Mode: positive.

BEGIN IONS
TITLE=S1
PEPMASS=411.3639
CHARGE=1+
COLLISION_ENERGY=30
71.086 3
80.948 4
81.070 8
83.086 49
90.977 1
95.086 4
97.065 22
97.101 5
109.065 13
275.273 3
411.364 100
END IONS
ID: The ion is C29H47O+. RT 5.0 min.
Peaks: 411.364: C29H47O+ precursor; 109.065: C7H9O+; 97.101: C7H13+; 97.065: C6H9O+; 95.086: C7H11+; 83.086: C6H11+; 81.070: C6H9+; 71.086: C5H11+

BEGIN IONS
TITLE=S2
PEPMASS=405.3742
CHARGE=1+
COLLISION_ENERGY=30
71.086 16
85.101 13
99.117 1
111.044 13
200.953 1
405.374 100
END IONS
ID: The ion is C27H49O2+. RT 4.9 min.
Peaks: 405.374: C27H49O2+ precursor; 111.044: C6H7O2+; 85.101: C6H13+; 71.086: C5H11+

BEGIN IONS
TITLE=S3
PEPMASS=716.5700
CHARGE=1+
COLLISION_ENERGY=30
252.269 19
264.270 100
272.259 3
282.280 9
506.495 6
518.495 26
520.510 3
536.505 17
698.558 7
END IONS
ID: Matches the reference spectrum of HexCer 34:1;O3: C40H77NO9, ion [M+H]+. Sum composition; the individual chains are not resolved. RT 4.9 min.
Peaks: 698.558: C40H76NO8+ (loss of H2O); 536.505: C34H66NO3+; 520.510: C34H66NO2+; 506.495: C33H64NO2+; 282.280: C18H36NO+; 272.259: C16H34NO2+; 264.270: C18H34N+; 252.269: C17H34N+

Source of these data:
Organism or sample type: Homo sapiens
Mass spectrometer: Thermo Q Exactive Plus Orbitrap
Study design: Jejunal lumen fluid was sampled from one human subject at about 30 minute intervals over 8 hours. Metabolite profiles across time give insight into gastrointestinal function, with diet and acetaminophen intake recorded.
Material: jejunum lumen supernatant
Method: CSH, positive mode
Time: time point 11
This injection: factor: Time point 11
Study: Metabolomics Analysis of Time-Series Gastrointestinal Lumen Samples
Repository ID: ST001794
